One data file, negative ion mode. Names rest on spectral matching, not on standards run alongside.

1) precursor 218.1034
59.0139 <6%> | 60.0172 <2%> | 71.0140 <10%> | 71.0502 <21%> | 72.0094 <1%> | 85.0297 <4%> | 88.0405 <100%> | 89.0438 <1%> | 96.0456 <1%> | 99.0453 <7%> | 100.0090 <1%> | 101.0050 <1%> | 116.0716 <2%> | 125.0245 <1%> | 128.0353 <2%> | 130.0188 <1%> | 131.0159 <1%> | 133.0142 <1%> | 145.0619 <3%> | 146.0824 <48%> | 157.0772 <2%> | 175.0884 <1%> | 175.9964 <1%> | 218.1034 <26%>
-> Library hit: pantothenic acid; C9H17NO5; [M-H]-; CC(C)(CO)C(O)C(=O)NCCC(=O)O. Collision energy 27.5.
Fragment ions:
- 59.0139 C2H3O2- acetate or sugar cross-ring ion
- 71.0140 C3H3O2- (C6H13NO3 lost)
- 71.0502 C4H7O- (*C(C)(C)CO)
- 72.0094 C2H2NO2- (C7H14O3 lost)
- 88.0405 C3H6NO2- (C6H10O3 lost)
- 99.0453 C5H7O2- (C4H9NO3 lost)
- 116.0716 C5H10NO2- (C4H6O3 lost)
- 146.0824 C6H12NO3- (*NC(=O)C(O)C(C)(C)CO)
- 218.1034 C9H16NO5- precursor

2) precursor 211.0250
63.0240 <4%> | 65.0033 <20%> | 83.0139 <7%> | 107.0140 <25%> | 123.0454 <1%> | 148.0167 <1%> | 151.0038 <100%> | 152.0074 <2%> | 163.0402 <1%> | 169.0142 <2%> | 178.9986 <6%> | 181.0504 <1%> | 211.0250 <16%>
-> The ion is C9H7O6-. Collision energy 27.5.
Fragment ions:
- 63.0240 C5H3- (C4H4O6 lost)
- 65.0033 C4HO- (C5H6O5 lost)
- 83.0139 C4H3O2- (C5H4O4 lost)
- 211.0250 C9H7O6- precursor

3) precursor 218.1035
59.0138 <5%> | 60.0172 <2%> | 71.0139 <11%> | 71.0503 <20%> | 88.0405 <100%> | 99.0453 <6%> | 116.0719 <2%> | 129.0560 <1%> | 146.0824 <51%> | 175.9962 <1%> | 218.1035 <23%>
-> Level 2: pantothenic acid | C9H17NO5 | [M-H]- | OC(=O)CCNC(=O)C(O)C(C)(C)CO A positional isomer or stereoisomer could give the same spectrum. Collision energy 27.5.
Fragment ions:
- 59.0138 C2H3O2- acetate or sugar cross-ring ion
- 71.0139 C3H3O2- (C6H13NO3 lost)
- 71.0503 C4H7O- (*C(C)(C)CO)
- 88.0405 C3H6NO2- (C6H10O3 lost)
- 99.0453 C5H7O2- (C4H9NO3 lost)
- 116.0719 C5H10NO2- (C4H6O3 lost)
- 129.0560 C6H9O3- (*C(=O)C(O)C(C)(C)CO)
- 146.0824 C6H12NO3- (*NC(=O)C(O)C(C)(C)CO)
- 218.1035 C9H16NO5- precursor

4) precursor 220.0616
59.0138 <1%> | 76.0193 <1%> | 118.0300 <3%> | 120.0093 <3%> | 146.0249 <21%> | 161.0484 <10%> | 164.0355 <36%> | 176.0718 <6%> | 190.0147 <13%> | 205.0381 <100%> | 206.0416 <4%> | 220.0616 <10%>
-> The ion is C11H10NO4-. Collision energy 27.5.
Fragment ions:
- 164.0355 C8H6NO3- (C3H4O lost)
- 176.0718 C10H10NO2- (CO2 lost)
- 205.0381 C10H7NO4-•
- 220.0616 C11H10NO4- precursor

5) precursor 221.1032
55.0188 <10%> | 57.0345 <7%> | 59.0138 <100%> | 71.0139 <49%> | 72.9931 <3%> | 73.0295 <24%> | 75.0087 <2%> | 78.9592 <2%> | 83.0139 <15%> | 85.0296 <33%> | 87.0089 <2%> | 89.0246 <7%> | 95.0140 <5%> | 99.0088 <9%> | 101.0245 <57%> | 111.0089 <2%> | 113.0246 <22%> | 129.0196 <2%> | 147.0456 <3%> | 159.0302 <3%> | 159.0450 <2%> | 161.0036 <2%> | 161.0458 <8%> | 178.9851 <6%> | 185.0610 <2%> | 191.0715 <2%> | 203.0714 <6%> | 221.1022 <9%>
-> The ion is C9H17O6-. Class: Organooxygen compounds. Collision energy 27.5.
Fragment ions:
- 55.0188 C3H3O- (C6H14O5 lost)
- 57.0345 C3H5O- (C6H12O5 lost)
- 59.0138 C2H3O2- (C7H14O4 lost)
- 71.0139 C3H3O2- (C6H14O4 lost)
- 73.0295 C3H5O2- (C6H12O4 lost)
- 83.0139 C4H3O2- (C5H14O4 lost)
- 85.0296 C4H5O2- (C5H12O4 lost)
- 89.0246 C3H5O3- (C6H12O3 lost)
- 95.0140 C5H3O2- (C4H14O4 lost)
- 99.0088 C4H3O3- (C5H14O3 lost)
- 101.0245 C4H5O3- (C5H12O3 lost)
- 113.0246 C5H5O3- (C4H12O3 lost)
- 161.0458 C6H9O5- (C3H8O lost)
- 221.1022 C9H17O6- precursor

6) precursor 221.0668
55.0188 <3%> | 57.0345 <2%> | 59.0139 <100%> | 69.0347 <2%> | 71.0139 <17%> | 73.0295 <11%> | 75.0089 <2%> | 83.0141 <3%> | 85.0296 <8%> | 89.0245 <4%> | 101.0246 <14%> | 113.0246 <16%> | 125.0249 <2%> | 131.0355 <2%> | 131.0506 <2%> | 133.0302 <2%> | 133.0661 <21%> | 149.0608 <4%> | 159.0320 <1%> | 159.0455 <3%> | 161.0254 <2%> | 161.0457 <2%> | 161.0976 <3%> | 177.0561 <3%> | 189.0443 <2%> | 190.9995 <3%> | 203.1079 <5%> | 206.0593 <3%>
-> Likely formula C8H14O7 ([M-H]-, ion C8H13O7-). Collision energy 27.5.
Fragment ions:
- 59.0139 C2H3O2- (C6H10O5 lost)
- 71.0139 C3H3O2- (C5H10O5 lost)
- 73.0295 C3H5O2- (C5H8O5 lost)
- 85.0296 C4H5O2- (C4H8O5 lost)
- 89.0245 C3H5O3- (C5H8O4 lost)
- 101.0246 C4H5O3- (C4H8O4 lost)
- 113.0246 C5H5O3- (C3H8O4 lost)
Candidates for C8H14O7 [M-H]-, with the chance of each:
- CC(=O)OC(C(=O)CO)C(O)C(O)CO (in silico) (11%)
- [(3S,4R,5R)-3,4,5,6-tetrahydroxy-2-oxohexyl] acetate, CC(=O)OCC(=O)C(O)C(O)C(O)CO (3%)
- something else (86%)

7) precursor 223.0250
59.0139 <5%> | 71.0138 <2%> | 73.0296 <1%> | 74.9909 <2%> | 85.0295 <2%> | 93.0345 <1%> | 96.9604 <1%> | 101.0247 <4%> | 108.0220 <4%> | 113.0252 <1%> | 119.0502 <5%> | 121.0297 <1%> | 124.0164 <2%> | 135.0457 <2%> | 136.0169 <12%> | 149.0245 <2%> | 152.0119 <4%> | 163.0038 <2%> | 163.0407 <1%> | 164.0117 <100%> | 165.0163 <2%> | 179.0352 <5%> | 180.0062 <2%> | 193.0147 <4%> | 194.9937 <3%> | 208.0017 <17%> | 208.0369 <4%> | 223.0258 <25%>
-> Likely formula C10H8O6 ([M-H]-, ion C10H7O6-). Collision energy 27.5.
Fragment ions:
- 59.0139 C2H3O2- (C8H4O4 lost)
- 136.0169 C7H4O3-•
- 179.0352 C9H7O4- (CO2 lost)
- 223.0258 C10H7O6- precursor

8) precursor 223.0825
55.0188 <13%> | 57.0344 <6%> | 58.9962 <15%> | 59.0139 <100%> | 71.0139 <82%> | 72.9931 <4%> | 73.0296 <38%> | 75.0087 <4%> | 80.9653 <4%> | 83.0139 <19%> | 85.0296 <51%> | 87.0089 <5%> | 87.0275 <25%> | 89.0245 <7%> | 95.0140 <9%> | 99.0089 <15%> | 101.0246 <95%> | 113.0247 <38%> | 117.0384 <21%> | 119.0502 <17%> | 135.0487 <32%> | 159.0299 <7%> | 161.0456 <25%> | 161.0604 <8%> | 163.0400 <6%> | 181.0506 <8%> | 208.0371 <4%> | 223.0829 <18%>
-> Likely formula C8H16O7 ([M-H]-, ion C8H15O7-). Class: Organooxygen compounds. Collision energy 27.5.
Fragment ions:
- 55.0188 C3H3O- (C5H12O6 lost)
- 57.0344 C3H5O- (C5H10O6 lost)
- 59.0139 C2H3O2- (C6H12O5 lost)
- 71.0139 C3H3O2- (C5H12O5 lost)
- 73.0296 C3H5O2- (C5H10O5 lost)
- 75.0087 C2H3O3- (C6H12O4 lost)
- 83.0139 C4H3O2- (C4H12O5 lost)
- 85.0296 C4H5O2- (C4H10O5 lost)
- 87.0089 C3H3O3- (C5H12O4 lost)
- 89.0245 C3H5O3- (C5H10O4 lost)
- 95.0140 C5H3O2- (C3H12O5 lost)
- 99.0089 C4H3O3- (C4H12O4 lost)
- 101.0246 C4H5O3- (C4H10O4 lost)
- 113.0247 C5H5O3- (C3H10O4 lost)
- 159.0299 C6H7O5- (C2H8O2 lost)
- 161.0456 C6H9O5- (C2H6O2 lost)
- 223.0829 C8H15O7- precursor
Candidates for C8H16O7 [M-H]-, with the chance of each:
- 2-(2-hydroxyethoxy)-6-(hydroxymethyl)oxane-3,4,5-triol, OCCOC1OC(CO)C(O)C(O)C1O (12%)
- something else (88%)

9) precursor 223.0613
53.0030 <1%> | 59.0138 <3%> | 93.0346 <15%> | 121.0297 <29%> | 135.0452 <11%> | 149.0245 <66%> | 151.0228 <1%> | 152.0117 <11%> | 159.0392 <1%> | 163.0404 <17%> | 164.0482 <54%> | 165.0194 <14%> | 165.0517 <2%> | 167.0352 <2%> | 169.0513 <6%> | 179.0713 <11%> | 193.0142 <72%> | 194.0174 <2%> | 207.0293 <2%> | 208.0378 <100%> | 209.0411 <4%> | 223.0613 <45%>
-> Putatively Sinapic acid (C11H12O5, [M-H]-): COc1cc(C=CC(=O)O)cc(OC)c1O. Collision energy 27.5.
Fragment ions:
- 93.0346 C6H5O- (C5H6O4 lost)
- 121.0297 C7H5O2- (C4H6O3 lost)
- 135.0452 C8H7O2- (C3H4O3 lost)
- 149.0245 C8H5O3- (C3H6O2 lost)
- 152.0117 C7H4O4-•
- 163.0404 C9H7O3- coumarate
- 164.0482 C9H8O3-•
- 165.0194 C8H5O4- (C3H6O lost)
- 167.0352 C8H7O4- (C3H4O lost)
- 169.0513 C8H9O4- (C3H2O lost)
- 179.0713 C10H11O3- (CO2 lost)
- 193.0142 C9H5O5- (C2H6 lost)
- 208.0378 C10H8O5-•
- 223.0613 C11H11O5- precursor

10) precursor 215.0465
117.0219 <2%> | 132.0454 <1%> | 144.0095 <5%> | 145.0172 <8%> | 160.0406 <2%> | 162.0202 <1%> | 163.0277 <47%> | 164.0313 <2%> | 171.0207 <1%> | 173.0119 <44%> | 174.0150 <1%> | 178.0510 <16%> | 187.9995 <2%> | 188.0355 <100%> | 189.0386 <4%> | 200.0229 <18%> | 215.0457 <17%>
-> Tentative composition C11H7N2O3-. Collision energy 27.5.
Fragment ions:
- 163.0277 C8H5NO3-•
- 188.0355 C10H6NO3- (HCN lost)
- 215.0457 C11H7N2O3- precursor

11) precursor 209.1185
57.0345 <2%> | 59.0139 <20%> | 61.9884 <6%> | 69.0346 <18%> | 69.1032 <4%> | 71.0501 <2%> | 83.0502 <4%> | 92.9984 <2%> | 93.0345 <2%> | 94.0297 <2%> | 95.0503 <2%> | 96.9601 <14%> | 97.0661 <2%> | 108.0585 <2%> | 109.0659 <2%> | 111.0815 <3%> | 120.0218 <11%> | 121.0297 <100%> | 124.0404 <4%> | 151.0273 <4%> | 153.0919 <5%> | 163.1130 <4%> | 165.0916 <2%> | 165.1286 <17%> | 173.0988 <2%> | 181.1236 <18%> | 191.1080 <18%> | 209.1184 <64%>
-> The ion is C12H17O3-. Collision energy 27.5.
Fragment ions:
- 59.0139 C2H3O2- (C10H14O lost)
- 69.0346 C4H5O- (C8H12O2 lost)
- 120.0218 C7H4O2-•
- 121.0297 C7H5O2- (C5H12O lost)
- 153.0919 C9H13O2- (C3H4O lost)
- 165.1286 C11H17O- (CO2 lost)
- 181.1236 C11H17O2- (CO lost)
- 191.1080 C12H15O2- (H2O lost)
- 209.1184 C12H17O3- precursor

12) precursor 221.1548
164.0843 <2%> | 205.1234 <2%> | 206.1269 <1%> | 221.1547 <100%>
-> The ion is C14H21O2-. Collision energy 27.5.
Fragment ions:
- 164.0843 C10H12O2-•
- 205.1234 C13H17O2- (CH4 lost)
- 221.1547 C14H21O2- precursor

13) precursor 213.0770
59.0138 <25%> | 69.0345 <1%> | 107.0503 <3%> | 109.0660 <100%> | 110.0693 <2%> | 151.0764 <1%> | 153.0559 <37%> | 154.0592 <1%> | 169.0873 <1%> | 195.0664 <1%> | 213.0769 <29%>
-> The ion is C10H13O5-. Collision energy 27.5.
Fragment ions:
- 59.0138 C2H3O2- (C8H10O3 lost)
- 109.0660 C7H9O- (C3H4O4 lost)
- 153.0559 C8H9O3- (C2H4O2 lost)
- 213.0769 C10H13O5- precursor

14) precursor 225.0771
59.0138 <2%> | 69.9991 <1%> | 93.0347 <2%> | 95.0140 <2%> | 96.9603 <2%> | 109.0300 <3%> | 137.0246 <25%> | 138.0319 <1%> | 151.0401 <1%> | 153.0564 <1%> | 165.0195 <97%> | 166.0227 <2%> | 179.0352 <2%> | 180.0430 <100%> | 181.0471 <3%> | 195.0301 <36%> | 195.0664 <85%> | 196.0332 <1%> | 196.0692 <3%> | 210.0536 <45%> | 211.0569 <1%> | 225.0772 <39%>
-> Likely formula C11H14O5 ([M-H]-, ion C11H13O5-). Class: Organooxygen compounds. Collision energy 27.5.
Fragment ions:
- 137.0246 C7H5O3- (C4H8O2 lost)
- 165.0195 C8H5O4- (C3H8O lost)
- 180.0430 C9H8O4-•
- 195.0301 C9H7O5- (C2H6 lost)
- 195.0664 C10H11O4- (CH2O lost)
- 210.0536 C10H10O5-•
- 225.0772 C11H13O5- precursor
Candidates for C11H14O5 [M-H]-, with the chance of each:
- COc1cc(C(=O)CCO)cc(OC)c1O (16%)
- COc1cc(C(=O)CCO)cc(CO)c1O (3%)
- 3-hydroxy-1-(2-hydroxy-4,5-dimethoxyphenyl)propan-1-one, COc1cc(O)c(C(=O)CCO)cc1OC (3%)
- something else (78%)

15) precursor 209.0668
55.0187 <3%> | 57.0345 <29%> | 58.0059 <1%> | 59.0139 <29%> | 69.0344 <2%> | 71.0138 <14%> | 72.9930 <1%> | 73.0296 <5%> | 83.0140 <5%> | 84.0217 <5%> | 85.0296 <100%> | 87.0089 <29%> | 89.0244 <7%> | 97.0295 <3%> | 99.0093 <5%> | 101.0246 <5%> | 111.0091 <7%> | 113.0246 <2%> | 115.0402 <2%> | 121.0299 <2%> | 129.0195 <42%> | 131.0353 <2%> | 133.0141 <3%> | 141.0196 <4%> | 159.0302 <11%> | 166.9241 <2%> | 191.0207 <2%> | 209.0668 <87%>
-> Likely formula C7H14O7 ([M-H]-, ion C7H13O7-). Collision energy 27.5.
Fragment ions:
- 57.0345 C3H5O- (C4H8O6 lost)
- 59.0139 C2H3O2- (C5H10O5 lost)
- 71.0138 C3H3O2- (C4H10O5 lost)
- 73.0296 C3H5O2- (C4H8O5 lost)
- 83.0140 C4H3O2- (C3H10O5 lost)
- 85.0296 C4H5O2- (C3H8O5 lost)
- 87.0089 C3H3O3- (C4H10O4 lost)
- 89.0244 C3H5O3- (C4H8O4 lost)
- 99.0093 C4H3O3- (C3H10O4 lost)
- 101.0246 C4H5O3- (C3H8O4 lost)
- 111.0091 C5H3O3- (C2H10O4 lost)
- 129.0195 C5H5O4- (C2H8O3 lost)
- 141.0196 C6H5O4- (CH8O3 lost)
- 159.0302 C6H7O5- (CH6O2 lost)
- 209.0668 C7H13O7- precursor
Candidates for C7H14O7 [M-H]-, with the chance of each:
- 2,4,5,6-tetrahydroxy-3-methoxyhexanoic acid, COC(C(O)C(=O)O)C(O)C(O)CO (in silico) (12%)
- COC(CO)C(O)C(O)C(O)C(=O)O (in silico) (3%)
- something else (85%)

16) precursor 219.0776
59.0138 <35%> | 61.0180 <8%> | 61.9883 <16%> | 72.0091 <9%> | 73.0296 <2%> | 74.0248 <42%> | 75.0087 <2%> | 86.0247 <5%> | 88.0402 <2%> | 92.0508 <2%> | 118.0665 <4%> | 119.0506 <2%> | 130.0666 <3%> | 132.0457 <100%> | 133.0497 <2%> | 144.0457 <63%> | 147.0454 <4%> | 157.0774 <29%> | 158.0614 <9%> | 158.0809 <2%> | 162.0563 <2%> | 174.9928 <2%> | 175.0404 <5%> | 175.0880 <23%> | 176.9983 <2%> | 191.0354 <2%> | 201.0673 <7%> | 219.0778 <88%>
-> The ion is C11H11N2O3-. Class: Indoles and derivatives. Collision energy 27.5.
Fragment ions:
- 59.0138 C2H3O2- (C9H8N2O lost)
- 72.0091 C2H2NO2- (C9H9NO lost)
- 74.0248 C2H4NO2- (C9H7NO lost)
- 86.0247 C3H4NO2- (C8H7NO lost)
- 132.0457 C8H6NO- (C3H5NO2 lost)
- 144.0457 C9H6NO- (C2H5NO2 lost)
- 147.0454 C9H7O2- (C2H4N2O lost)
- 157.0774 C10H9N2- (CH2O3 lost)
- 158.0614 C10H8NO- (CH3NO2 lost)
- 175.0404 C10H7O3- (CH4N2 lost)
- 175.0880 C10H11N2O- (CO2 lost)
- 201.0673 C11H9N2O2- (H2O lost)
- 219.0778 C11H11N2O3- precursor

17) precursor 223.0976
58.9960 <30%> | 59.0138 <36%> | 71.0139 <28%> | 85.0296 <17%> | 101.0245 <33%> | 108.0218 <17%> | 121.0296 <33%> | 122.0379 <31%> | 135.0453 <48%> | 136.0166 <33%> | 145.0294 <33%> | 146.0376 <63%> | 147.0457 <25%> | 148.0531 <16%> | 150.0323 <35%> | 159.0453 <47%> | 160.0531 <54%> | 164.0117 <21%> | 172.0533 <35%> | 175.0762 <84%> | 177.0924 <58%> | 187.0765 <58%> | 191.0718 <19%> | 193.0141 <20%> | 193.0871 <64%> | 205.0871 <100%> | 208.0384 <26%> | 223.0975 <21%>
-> The ion is C12H15O4-. Collision energy 27.5.
Fragment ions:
- 59.0138 C2H3O2- (C10H12O2 lost)
- 71.0139 C3H3O2- (C9H12O2 lost)
- 85.0296 C4H5O2- (C8H10O2 lost)
- 101.0245 C4H5O3- (C8H10O lost)
- 108.0218 C6H4O2-•
- 121.0296 C7H5O2- (C5H10O2 lost)
- 122.0379 C7H6O2-•
- 135.0453 C8H7O2- (C4H8O2 lost)
- 136.0166 C7H4O3-•
- 145.0294 C9H5O2- (C3H10O2 lost)
- 146.0376 C9H6O2-•
- 147.0457 C9H7O2- (C3H8O2 lost)
- 148.0531 C9H8O2-•
- 150.0323 C8H6O3-•
- 159.0453 C10H7O2- (C2H8O2 lost)
- 160.0531 C10H8O2-•
- 172.0533 C11H8O2-•
- 175.0762 C11H11O2- (CH4O2 lost)
- 177.0924 C11H13O2- (CH2O2 lost)
- 187.0765 C12H11O2- (2 H2O lost)
- 191.0718 C11H11O3- (CH4O lost)
- 193.0871 C11H13O3- (CH2O lost)
- 205.0871 C12H13O3- (H2O lost)
- 223.0975 C12H15O4- precursor

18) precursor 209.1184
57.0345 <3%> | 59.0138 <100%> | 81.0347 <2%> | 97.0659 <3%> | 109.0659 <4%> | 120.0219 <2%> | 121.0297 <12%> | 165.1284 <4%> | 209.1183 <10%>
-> [M-H]- of Jasmonic acid (C12H18O3); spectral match. C1(=O)CCC(CC(=O)O)C1CC=CCC A positional isomer or stereoisomer could give the same spectrum. Collision energy 27.5.
Fragment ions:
- 57.0345 C3H5O- (C9H12O2 lost)
- 59.0138 C2H3O2- acetate or sugar cross-ring ion
- 97.0659 C6H9O- (C6H8O2 lost)
- 109.0659 C7H9O- (C5H8O2 lost)
- 165.1284 C11H17O- (CO2 lost)
- 209.1183 C12H17O3- precursor

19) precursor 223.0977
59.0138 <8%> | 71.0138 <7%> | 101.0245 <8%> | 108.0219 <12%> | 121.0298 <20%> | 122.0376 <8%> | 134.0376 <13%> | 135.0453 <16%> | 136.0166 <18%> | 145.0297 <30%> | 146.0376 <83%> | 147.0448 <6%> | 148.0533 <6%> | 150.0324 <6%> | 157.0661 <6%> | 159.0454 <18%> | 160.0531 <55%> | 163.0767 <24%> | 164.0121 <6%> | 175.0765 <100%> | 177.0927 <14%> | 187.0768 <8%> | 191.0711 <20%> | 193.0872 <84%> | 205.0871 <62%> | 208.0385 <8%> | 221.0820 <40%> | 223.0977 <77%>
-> The ion is C12H15O4-. Collision energy 27.5.
Fragment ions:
- 59.0138 C2H3O2- (C10H12O2 lost)
- 71.0138 C3H3O2- (C9H12O2 lost)
- 101.0245 C4H5O3- (C8H10O lost)
- 108.0219 C6H4O2-•
- 121.0298 C7H5O2- (C5H10O2 lost)
- 134.0376 C8H6O2-•
- 135.0453 C8H7O2- (C4H8O2 lost)
- 136.0166 C7H4O3-•
- 145.0297 C9H5O2- (C3H10O2 lost)
- 146.0376 C9H6O2-•
- 147.0448 C9H7O2- (C3H8O2 lost)
- 157.0661 C11H9O- (CH6O3 lost)
- 159.0454 C10H7O2- (C2H8O2 lost)
- 160.0531 C10H8O2-•
- 163.0767 C10H11O2- (C2H4O2 lost)
- 175.0765 C11H11O2- (CH4O2 lost)
- 177.0927 C11H13O2- (CH2O2 lost)
- 187.0768 C12H11O2- (2 H2O lost)
- 191.0711 C11H11O3- (CH4O lost)
- 193.0872 C11H13O3- (CH2O lost)
- 205.0871 C12H13O3- (H2O lost)
- 223.0977 C12H15O4- precursor

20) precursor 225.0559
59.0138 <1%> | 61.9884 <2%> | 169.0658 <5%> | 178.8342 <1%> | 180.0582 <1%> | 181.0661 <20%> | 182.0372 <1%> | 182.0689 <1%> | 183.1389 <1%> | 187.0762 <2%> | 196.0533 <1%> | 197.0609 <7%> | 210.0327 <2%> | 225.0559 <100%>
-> Likely formula C14H10O3 ([M-H]-, ion C14H9O3-). Collision energy 27.5.
Fragment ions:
- 169.0658 C12H9O- (C2O2 lost)
- 181.0661 C13H9O- (CO2 lost)
- 197.0609 C13H9O2- (CO lost)
- 225.0559 C14H9O3- precursor

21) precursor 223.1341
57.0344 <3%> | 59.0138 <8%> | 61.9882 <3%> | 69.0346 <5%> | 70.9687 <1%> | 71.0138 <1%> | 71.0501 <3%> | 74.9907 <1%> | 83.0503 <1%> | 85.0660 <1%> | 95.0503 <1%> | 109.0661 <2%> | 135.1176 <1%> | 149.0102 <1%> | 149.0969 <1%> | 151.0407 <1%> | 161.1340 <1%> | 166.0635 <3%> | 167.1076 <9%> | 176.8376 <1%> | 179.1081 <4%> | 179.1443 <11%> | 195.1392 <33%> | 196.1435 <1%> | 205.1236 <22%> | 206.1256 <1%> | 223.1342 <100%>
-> The ion is C13H19O3-. Collision energy 27.5.
Fragment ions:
- 57.0344 C3H5O- (C10H14O2 lost)
- 59.0138 C2H3O2- (C11H16O lost)
- 69.0346 C4H5O- (C9H14O2 lost)
- 71.0138 C3H3O2- (C10H16O lost)
- 71.0501 C4H7O- (C9H12O2 lost)
- 85.0660 C5H9O- (C8H10O2 lost)
- 95.0503 C6H7O- (C7H12O2 lost)
- 109.0661 C7H9O- (C6H10O2 lost)
- 149.0969 C10H13O- (C3H6O2 lost)
- 161.1340 C12H17- (CH2O3 lost)
- 167.1076 C10H15O2- (C3H4O lost)
- 179.1081 C11H15O2- (C2H4O lost)
- 179.1443 C12H19O- (CO2 lost)
- 195.1392 C12H19O2- (CO lost)
- 205.1236 C13H17O2- (H2O lost)
- 223.1342 C13H19O3- precursor

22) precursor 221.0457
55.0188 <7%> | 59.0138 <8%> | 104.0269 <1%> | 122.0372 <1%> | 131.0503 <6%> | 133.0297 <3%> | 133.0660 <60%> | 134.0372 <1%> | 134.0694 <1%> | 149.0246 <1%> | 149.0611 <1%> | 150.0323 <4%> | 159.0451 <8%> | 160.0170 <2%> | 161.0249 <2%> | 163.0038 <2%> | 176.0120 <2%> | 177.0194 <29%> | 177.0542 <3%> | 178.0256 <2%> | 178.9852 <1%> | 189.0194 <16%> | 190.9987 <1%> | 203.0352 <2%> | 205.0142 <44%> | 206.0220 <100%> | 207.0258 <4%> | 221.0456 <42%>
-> Likely formula C11H10O5 ([M-H]-, ion C11H9O5-). Collision energy 27.5.
Fragment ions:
- 55.0188 C3H3O- (C8H6O4 lost)
- 59.0138 C2H3O2- (C9H6O3 lost)
- 131.0503 C9H7O- (C2H2O4 lost)
- 133.0660 C9H9O- (C2O4 lost)
- 159.0451 C10H7O2- (CH2O3 lost)
- 177.0194 C9H5O4- (C2H4O lost)
- 206.0220 C10H6O5-•
- 221.0456 C11H9O5- precursor

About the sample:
Study organism: Clematis chinensis
MS platform: Q Exactive
Data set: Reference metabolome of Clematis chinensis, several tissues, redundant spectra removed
